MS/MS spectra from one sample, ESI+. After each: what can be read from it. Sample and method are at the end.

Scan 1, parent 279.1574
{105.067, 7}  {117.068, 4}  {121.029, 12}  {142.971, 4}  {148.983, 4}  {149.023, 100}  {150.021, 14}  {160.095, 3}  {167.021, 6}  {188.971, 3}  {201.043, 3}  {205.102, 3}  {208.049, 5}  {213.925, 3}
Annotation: C16H23O4+; most likely C16H22O4 as [M+H]+. No structure assigned. Likely class: Benzene and substituted derivatives. It comes off at 8 s.
Peaks:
- 121.029: C7H5O2+ (loss of C9H18O2)
- 149.023: C8H5O3+ (loss of C8H18O)
Structure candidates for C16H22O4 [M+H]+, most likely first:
- Dibutyl phthalate, CCCCOC(=O)c1ccccc1C(=O)OCCCC, p=0.34
- Diisobutyl phthalate, CC(C)COC(=O)c1ccccc1C(=O)OCC(C)C, p=0.08
- not listed, p=0.58

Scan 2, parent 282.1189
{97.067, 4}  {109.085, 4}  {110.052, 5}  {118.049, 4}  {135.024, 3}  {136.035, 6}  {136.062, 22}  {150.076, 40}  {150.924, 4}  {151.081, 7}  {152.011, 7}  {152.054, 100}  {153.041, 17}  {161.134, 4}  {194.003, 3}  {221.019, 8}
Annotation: C11H16N5O4+; most likely C11H15N5O4 as [M+H]+. No structure assigned. It comes off at 47 s.
Peaks:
- 136.062: C5H6N5+ (loss of C6H10O4)
- 152.054: C5H6N5O+ (loss of C6H10O3)

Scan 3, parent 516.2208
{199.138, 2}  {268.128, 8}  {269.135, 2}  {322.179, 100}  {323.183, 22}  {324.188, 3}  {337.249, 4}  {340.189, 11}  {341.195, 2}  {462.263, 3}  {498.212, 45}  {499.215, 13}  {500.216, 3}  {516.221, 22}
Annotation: C27H34NO9+; most likely C27H33NO9 as [M+H]+. No structure assigned. Likely class: Phenanthrenes and derivatives. It comes off at 213 s.
Peaks:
- 322.179: C21H24NO2+ (loss of C6H10O7)
- 340.189: C21H26NO3+ (loss of C6H8O6)
- 498.212: C27H32NO8+ (loss of H2O)
- 516.221: precursor

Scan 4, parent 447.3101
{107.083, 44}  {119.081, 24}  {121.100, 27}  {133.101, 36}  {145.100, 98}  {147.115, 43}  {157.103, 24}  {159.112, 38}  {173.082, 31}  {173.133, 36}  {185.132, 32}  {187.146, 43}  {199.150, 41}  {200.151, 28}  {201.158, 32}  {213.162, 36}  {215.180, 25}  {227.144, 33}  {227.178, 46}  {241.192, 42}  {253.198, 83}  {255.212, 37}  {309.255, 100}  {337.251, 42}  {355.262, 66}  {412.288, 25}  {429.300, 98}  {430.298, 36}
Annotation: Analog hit: Varanic acid | CC(CCC(O)C(C)C(=O)O)C1CCC2C3C(O)CC4CC(O)CCC4(C)C3CC(O)C12C | [M+H-2H2O]+ | delta +15.9949 | +O. That gives C27H43O5+. Treat the relationship as a lead only. It comes off at 288 s.
Peaks:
- 107.083: C8H11+
- 121.100: C9H13+
- 133.101: C10H13+
- 145.100: C11H13+
- 147.115: C11H15+
- 173.082: C8H13O4+
- 173.133: C13H17+
- 185.132: C14H17+
- 187.146: C14H19+
- 213.162: C16H21+
- 215.180: C16H23+
- 227.144: C16H19O+
- 227.178: C17H23+
- 241.192: C18H25+
- 255.212: C19H27+ (loss of C8H16O5)
- 337.251: C24H33O+ (loss of C3H10O4)
- 355.262: C24H35O2+ (loss of C3H8O3)
- 429.300: C27H41O4+ (loss of H2O)

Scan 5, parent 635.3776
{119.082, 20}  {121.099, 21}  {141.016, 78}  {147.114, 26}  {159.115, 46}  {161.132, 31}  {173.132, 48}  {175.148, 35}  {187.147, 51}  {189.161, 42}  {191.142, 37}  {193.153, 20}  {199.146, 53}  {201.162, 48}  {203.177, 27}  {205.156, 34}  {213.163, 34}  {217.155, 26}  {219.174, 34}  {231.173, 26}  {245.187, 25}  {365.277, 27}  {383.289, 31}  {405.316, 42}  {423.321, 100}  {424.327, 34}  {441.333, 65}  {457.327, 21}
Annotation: Ion formula C35H55O10+; adduct and structure open. It comes off at 296 s.
Peaks:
- 121.099: C9H13+
- 141.016: C6H5O4+
- 159.115: C12H15+
- 161.132: C12H17+
- 173.132: C13H17+
- 175.148: C13H19+
- 187.147: C14H19+
- 189.161: C14H21+
- 191.142: C13H19O+
- 199.146: C15H19+
- 201.162: C15H21+
- 203.177: C15H23+
- 205.156: C14H21O+
- 213.163: C16H21+
- 217.155: C15H21O+
- 219.174: C15H23O+
- 231.173: C16H23O+
- 245.187: C17H25O+
- 383.289: C26H39O2+
- 423.321: C29H43O2+
- 441.333: C29H45O3+ (loss of C6H10O7)
- 457.327: C29H45O4+ (loss of C6H10O6)

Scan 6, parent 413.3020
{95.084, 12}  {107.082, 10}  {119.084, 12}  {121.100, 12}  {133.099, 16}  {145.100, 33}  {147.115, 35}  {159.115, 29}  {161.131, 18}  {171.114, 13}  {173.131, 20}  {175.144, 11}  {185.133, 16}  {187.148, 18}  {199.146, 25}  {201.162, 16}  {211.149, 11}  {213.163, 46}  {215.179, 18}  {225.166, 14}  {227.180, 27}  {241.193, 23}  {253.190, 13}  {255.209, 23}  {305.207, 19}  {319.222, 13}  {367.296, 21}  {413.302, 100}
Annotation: Level 3: related to the [M+H-2H2O]+ ion of a known compound, CC(C=CC(=O)O)C1CCC2C3CCC4CC(O)CCC4(C)C3CC(O)C12C, with +C3H6O (+58.0419 Da). Ion formula C27H41O3+. The scaffold is a hypothesis. It comes off at 312 s.
Peaks:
- 95.084: C7H11+
- 119.084: C9H11+
- 121.100: C9H13+
- 133.099: C10H13+
- 145.100: C11H13+
- 147.115: C11H15+
- 159.115: C12H15+
- 161.131: C12H17+
- 171.114: C13H15+
- 173.131: C13H17+
- 185.133: C14H17+
- 187.148: C14H19+
- 199.146: C15H19+
- 201.162: C15H21+
- 211.149: C16H19+
- 213.163: C16H21+
- 215.179: C16H23+ (loss of C11H18O3)
- 227.180: C17H23+ (loss of C10H18O3)
- 241.193: C18H25+ (loss of C9H16O3)
- 255.209: C19H27+ (loss of C8H14O3)
- 367.296: C26H39O+ (loss of CH2O2)
- 413.302: precursor

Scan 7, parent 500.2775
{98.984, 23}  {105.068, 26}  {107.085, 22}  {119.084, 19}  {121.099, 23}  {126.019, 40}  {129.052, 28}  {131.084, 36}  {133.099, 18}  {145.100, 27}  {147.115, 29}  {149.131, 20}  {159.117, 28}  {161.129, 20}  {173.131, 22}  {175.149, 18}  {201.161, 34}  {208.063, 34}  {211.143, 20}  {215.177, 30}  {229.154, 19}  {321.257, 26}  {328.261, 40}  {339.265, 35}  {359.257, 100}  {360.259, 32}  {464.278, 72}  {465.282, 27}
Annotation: Lipid: LPE 20:5 (C25H42NO7P, [M+H]+). It comes off at 331 s.
Peaks:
- 98.984: H4O4P+
- 105.068: C8H9+
- 107.085: C8H11+
- 119.084: C9H11+
- 121.099: C9H13+
- 126.019: C5H4NO3+
- 129.052: C6H9O3+
- 131.084: C10H11+
- 133.099: C10H13+
- 145.100: C11H13+
- 147.115: C11H15+
- 149.131: C11H17+
- 159.117: C12H15+
- 173.131: C13H17+
- 175.149: C13H19+
- 201.161: C15H21+
- 211.143: C9H24O3P+
- 215.177: C16H23+
- 328.261: C22H34NO+ (loss of C3H9O6P)
- 359.257: C23H35O3+ (loss of C2H8NO4P)

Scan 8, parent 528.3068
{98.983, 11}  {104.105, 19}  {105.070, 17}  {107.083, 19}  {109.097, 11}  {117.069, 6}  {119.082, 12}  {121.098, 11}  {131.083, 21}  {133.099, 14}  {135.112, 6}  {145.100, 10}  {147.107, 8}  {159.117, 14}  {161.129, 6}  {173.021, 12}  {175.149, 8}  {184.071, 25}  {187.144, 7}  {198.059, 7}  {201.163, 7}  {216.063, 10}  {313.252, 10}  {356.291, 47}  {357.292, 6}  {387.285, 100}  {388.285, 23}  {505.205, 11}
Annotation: Ion formula C27H47NO7P+; adduct and structure open. Likely class: Glycerophospholipids. It comes off at 354 s.
Peaks:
- 98.983: H4O4P+
- 104.105: C5H14NO+
- 105.070: C8H9+
- 117.069: C9H9+
- 131.083: C10H11+
- 133.099: C10H13+
- 145.100: C11H13+
- 159.117: C12H15+
- 175.149: C13H19+
- 184.071: C5H15NO4P+
- 201.163: C15H21+
- 313.252: C22H33O+
- 356.291: C24H38NO+ (loss of C3H9O6P)
- 387.285: C25H39O3+ (loss of C2H8NO4P)
- 388.285: C24H38NO3+ (loss of C3H9O4P)

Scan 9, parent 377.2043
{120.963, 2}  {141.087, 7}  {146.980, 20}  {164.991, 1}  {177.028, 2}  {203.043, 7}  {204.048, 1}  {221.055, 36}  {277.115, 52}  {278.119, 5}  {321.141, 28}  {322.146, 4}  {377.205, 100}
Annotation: C16H35NaO6P+; most likely C16H35O6P as [M+Na]+. No structure assigned. Likely class: Organic phosphoric acids and derivatives. It comes off at 366 s.
Peaks:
- 141.087: C6H14NaO2+
- 146.980: C2H5NaO4P+
- 221.055: C6H15NaO5P+ (loss of C10H20O)
- 277.115: C10H23NaO5P+ (loss of C6H12O)
- 321.141: C12H27NaO6P+ (loss of C4H8)
- 377.205: precursor
Structure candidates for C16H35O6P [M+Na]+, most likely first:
- CCCCOCCOP(=O)(OCCCC)OCCOCCCC (in silico), p=0.22
- not listed, p=0.78

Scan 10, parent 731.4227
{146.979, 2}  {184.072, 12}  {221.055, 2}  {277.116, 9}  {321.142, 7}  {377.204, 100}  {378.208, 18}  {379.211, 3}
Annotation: C32H70NaO12P2+; most likely C16H35O6P as [2M+Na]+. No structure assigned. Likely class: Organic phosphoric acids and derivatives. This ion alone may not settle the call. It comes off at 368 s.

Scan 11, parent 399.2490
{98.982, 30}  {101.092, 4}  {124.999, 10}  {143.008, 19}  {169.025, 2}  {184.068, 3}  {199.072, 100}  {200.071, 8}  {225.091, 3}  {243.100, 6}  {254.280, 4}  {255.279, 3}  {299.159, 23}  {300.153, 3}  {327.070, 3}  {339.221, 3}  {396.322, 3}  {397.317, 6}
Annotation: [M+H]+ of C18H39O7P. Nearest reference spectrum Tri(butoxyethyl)phosphate, CCCCOCCOP(=O)(OCCOCCCC)OCCOCCCC; the fit is partial, so an isomer is as likely. Compound class: Organic acids and derivatives > Organic phosphoric acids and derivatives. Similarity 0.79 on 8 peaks. It comes off at 371 s.
Peaks:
- 124.999: C2H6O4P+
- 143.008: C2H8O5P+
- 169.025: C4H10O5P+
- 199.072: C6H16O5P+
- 243.100: C8H20O6P+ (loss of C10H20O)
- 299.159: C12H28O6P+ (loss of C6H12O)

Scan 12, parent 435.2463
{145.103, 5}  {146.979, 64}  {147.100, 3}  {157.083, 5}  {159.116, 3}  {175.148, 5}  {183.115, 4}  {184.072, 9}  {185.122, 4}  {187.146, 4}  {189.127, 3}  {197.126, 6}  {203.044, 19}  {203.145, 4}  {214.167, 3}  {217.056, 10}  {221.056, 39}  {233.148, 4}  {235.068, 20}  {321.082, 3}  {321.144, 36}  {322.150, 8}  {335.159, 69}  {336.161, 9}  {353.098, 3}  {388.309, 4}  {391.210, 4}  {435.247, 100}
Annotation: C19H41NaO7P+; most likely C19H41O7P as [M+Na]+. No structure assigned. Likely class: Organic phosphoric acids and derivatives. It comes off at 391 s.
Peaks:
- 147.100: C7H15O3+
- 157.083: C6H14NaO3+
- 159.116: C12H15+
- 175.148: C13H19+
- 189.127: C13H17O+
- 321.144: C12H27NaO6P+ (loss of C7H14O)
- 335.159: C13H29NaO6P+ (loss of C6H12O)
- 435.247: precursor
Structure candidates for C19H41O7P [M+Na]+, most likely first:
- CCCCCOCCOP(=O)(OCCOCCCC)OCCOCCCC (in silico), p=0.14
- CCCCOCCCOP(=O)(OCCOCCCC)OCCOCCCC (in silico), p=0.05
- bis(2-butoxyethyl) 1-butoxypropan-2-yl phosphate, CCCCOCCOP(=O)(OCCOCCCC)OC(C)COCCCC, p=0.04
- not listed, p=0.77

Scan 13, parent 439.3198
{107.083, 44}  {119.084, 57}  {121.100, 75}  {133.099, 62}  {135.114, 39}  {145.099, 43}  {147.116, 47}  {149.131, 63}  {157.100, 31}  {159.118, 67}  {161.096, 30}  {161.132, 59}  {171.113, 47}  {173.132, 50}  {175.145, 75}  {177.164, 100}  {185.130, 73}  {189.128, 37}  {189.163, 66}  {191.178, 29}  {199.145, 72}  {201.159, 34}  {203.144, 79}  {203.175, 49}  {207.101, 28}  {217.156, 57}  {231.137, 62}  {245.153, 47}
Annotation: Ion formula C29H43O3+; adduct and structure open. It comes off at 406 s.
Peaks:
- 119.084: C9H11+
- 121.100: C9H13+
- 145.099: C11H13+
- 147.116: C11H15+
- 149.131: C11H17+
- 157.100: C12H13+
- 159.118: C12H15+
- 161.096: C11H13O+
- 161.132: C12H17+
- 173.132: C13H17+
- 177.164: C13H21+
- 185.130: C14H17+
- 189.128: C13H17O+
- 189.163: C14H21+
- 191.178: C14H23+
- 199.145: C15H19+
- 203.144: C14H19O+
- 207.101: C12H15O3+
- 217.156: C15H21O+
- 231.137: C15H19O2+
- 245.153: C16H21O2+ (loss of C13H22O)

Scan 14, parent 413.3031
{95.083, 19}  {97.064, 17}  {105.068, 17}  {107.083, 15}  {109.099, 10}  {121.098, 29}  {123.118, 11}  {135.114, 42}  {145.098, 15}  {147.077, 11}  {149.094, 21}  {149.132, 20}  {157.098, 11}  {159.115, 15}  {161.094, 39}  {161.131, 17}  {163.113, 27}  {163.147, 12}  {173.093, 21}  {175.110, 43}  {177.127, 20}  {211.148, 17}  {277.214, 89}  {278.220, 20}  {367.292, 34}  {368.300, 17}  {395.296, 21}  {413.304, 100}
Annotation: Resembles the [M+H]+ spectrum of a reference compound (CC(CCC(=O)O)C1CCC2C3=CC=C4CC(=O)CCC4(C)C3CCC21C, m/z 371.2581); the precursor differs by +C3H6. Likely C27H40O3, observed as [M+H]+. The link is tentative. It comes off at 422 s.
Peaks:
- 95.083: C7H11+
- 97.064: C6H9O+
- 105.068: C8H9+
- 135.114: C10H15+
- 149.094: C10H13O+
- 149.132: C11H17+
- 159.115: C12H15+
- 161.094: C11H13O+
- 161.131: C12H17+
- 163.113: C11H15O+
- 163.147: C12H19+
- 173.093: C12H13O+
- 175.110: C12H15O+
- 177.127: C12H17O+
- 211.148: C16H19+
- 277.214: C18H29O2+ (loss of C9H12O)
- 395.296: C27H39O2+ (loss of H2O)
- 413.304: precursor

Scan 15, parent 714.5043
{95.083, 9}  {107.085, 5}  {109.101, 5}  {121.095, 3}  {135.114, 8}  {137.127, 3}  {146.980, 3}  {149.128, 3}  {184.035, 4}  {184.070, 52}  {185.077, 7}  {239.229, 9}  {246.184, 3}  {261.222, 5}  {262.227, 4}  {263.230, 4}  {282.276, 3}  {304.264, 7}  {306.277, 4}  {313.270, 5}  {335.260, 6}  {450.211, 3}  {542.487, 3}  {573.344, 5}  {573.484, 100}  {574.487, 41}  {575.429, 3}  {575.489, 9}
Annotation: Ion formula C39H73NO8P+; adduct and structure open. Likely class: Glycerophospholipids. It comes off at 530 s.
Peaks:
- 107.085: C8H11+
- 109.101: C8H13+
- 184.035: C4H11NO5P+
- 184.070: C5H15NO4P+
- 261.222: C18H29O+
- 304.264: C20H34NO+
- 313.270: C19H37O3+
- 573.484: C37H65O4+ (loss of C2H8NO4P)

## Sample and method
Source given for the study: animalia
Acquired on: maXis
Preparation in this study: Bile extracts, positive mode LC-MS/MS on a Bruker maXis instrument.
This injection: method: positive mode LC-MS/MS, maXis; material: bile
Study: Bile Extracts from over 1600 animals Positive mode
